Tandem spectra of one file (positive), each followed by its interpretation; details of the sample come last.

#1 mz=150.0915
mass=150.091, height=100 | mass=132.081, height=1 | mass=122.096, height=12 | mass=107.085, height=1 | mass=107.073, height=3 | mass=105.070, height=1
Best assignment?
Ion formula C9H12NO+; adduct and structure open. Retention time: 400 s.

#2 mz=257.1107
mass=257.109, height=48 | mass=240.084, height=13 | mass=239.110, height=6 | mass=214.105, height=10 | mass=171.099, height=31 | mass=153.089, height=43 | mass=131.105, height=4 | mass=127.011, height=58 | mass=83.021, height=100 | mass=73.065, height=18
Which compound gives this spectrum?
Ion C9H18N2NaO5+, likely [M+Na]+ of C9H18N2O5; structure open. Class: Carboxylic acids and derivatives. Retention time: 342 s.

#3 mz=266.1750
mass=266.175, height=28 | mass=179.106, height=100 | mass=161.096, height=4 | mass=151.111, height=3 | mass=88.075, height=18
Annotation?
Ion formula C15H24NO3+; adduct and structure open. Retention time: 322 s.

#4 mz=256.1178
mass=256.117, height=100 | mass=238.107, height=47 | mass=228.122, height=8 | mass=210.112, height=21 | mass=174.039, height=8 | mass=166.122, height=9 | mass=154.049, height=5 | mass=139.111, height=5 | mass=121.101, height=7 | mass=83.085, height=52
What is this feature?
Ion C12H18NO5+, likely [M+H]+ of C12H17NO5; structure open. Retention time: 329 s.
Candidates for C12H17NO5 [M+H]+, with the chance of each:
- Rubrobramide, CC(C)CC12NC(=O)C3(O)C(=O)CC(C)(OC13)O2: 0.10
- something else: 0.90

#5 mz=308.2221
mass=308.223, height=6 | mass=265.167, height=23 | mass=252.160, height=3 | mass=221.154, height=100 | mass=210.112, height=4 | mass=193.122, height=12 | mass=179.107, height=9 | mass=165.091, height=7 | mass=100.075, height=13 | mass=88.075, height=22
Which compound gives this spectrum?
Ion C18H30NO3+, likely [M+H]+ of C18H29NO3; structure open. Retention time: 449 s.

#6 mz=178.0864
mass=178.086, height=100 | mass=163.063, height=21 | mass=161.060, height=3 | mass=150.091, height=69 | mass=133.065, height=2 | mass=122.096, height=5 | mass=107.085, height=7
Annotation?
Ion C10H12NO2+, likely [M+H]+ of C10H11NO2; structure open. Retention time: 401 s.

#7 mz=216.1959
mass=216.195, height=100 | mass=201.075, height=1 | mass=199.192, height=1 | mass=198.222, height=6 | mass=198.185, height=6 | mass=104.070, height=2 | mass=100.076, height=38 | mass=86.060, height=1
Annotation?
Ion C12H26NO2+, likely [M+H]+ of C12H25NO2; structure open. Retention time: 454 s.

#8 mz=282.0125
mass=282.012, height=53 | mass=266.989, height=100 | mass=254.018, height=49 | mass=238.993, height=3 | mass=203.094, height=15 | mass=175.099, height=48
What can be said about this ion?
Ion C12H13BrNO2+, likely [M+H]+ of C12H12BrNO2; structure open. Class: Indoles and derivatives. Retention time: 462 s.

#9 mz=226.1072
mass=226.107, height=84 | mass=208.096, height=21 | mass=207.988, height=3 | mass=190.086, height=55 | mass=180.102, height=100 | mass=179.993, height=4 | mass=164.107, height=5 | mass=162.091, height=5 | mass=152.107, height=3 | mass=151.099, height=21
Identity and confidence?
Ion C11H16NO4+, likely [M+H]+ of C11H15NO4; structure open. Retention time: 310 s.

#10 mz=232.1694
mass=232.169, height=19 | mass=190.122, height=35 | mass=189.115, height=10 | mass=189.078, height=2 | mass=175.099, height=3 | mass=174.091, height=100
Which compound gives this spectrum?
Ion C15H22NO+, likely [M+H]+ of C15H21NO; structure open. Retention time: 331 s.

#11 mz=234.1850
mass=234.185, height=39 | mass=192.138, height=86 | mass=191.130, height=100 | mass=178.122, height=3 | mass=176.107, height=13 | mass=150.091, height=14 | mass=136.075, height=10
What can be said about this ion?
Ion C15H24NO+, likely [M+H]+ of C15H23NO; structure open. Retention time: 336 s.

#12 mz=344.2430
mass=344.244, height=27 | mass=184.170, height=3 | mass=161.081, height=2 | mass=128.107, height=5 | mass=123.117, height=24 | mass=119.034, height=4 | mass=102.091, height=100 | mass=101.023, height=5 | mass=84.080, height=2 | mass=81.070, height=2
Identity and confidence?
Ion C18H34NO5+, likely [M+H]+ of C18H33NO5; structure open. Class: Fatty Acyls. Retention time: 350 s.
Candidates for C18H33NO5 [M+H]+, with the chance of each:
- CCCOC(=O)CCC(=O)OC1CC(C)(C)N(CCO)C(C)(C)C1 (in silico): 0.07
- CC(C)OC(=O)CCC(=O)OC1CC(C)(C)N(CCO)C(C)(C)C1 (in silico): 0.04
- something else: 0.89

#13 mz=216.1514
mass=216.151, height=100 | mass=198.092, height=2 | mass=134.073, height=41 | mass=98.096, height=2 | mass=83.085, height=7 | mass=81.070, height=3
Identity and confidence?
Ion C12H23ClN+, likely [M+H]+ of C12H22ClN; structure open. Retention time: 337 s.
Candidates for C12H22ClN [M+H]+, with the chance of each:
- 2-chloro-N-cyclohexylcyclohexan-1-amine, ClC1CCCCC1NC1CCCCC1: 0.36
- 4-chloro-N-cyclohexylcyclohexan-1-amine, ClC1CCC(NC2CCCCC2)CC1: 0.06
- N-[(3-chlorocyclopentyl)methyl]cyclohexanamine, ClC1CCC(CNC2CCCCC2)C1: 0.05
- N-[(2-chlorocyclopentyl)methyl]cyclohexanamine, ClC1CCCC1CNC1CCCCC1: 0.04
- something else: 0.49

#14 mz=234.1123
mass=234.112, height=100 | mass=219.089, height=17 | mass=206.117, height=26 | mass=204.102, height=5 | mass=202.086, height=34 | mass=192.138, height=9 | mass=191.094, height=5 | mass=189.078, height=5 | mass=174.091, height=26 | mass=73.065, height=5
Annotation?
Ion formula C13H16NO3+; adduct and structure open. Retention time: 387 s.

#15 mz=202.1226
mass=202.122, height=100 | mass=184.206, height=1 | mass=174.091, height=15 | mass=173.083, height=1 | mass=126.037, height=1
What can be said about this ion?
Ion formula C13H16NO+; adduct and structure open. Retention time: 343 s.
Candidates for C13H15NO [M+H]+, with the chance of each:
- 6-ethoxy-2,4-dimethylquinoline, CCOc1ccc2nc(C)cc(C)c2c1: 0.13
- something else: 0.87

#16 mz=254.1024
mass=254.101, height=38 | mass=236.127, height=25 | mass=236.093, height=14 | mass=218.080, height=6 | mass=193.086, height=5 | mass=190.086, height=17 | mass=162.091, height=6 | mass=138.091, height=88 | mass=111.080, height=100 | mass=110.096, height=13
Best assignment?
Ion formula C12H16NO5+; adduct and structure open. Retention time: 363 s.

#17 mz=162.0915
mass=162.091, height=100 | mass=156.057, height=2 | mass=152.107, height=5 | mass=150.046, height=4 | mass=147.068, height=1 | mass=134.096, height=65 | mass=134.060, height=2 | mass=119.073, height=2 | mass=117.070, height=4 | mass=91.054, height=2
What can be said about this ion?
Ion formula C10H12NO+; adduct and structure open. Retention time: 352 s.

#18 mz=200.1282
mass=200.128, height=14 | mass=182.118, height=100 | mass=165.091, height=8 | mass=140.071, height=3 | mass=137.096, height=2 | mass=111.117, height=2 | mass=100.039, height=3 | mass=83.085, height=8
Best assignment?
Ion formula C10H18NO3+; adduct and structure open. Retention time: 365 s.

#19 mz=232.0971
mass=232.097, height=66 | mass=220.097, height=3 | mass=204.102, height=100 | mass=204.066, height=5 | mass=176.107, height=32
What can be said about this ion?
Best ion formula, uncertain: C13H14NO3+. Retention time: 452 s.

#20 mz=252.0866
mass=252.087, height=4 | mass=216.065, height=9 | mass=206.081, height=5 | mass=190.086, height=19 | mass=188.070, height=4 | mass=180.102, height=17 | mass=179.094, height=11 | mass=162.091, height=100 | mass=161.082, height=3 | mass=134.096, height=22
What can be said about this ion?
Ion C12H14NO5+, likely [M+H]+ of C12H13NO5; structure open. Retention time: 344 s.

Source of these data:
Source given for the study: environmental samples
Acquired on: Q Exactive
Preparation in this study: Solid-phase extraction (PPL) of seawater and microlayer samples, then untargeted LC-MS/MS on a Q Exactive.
Material: filter
Extract: solid-phase extraction (PPL)
Setting: seaspray mesocosm
Study: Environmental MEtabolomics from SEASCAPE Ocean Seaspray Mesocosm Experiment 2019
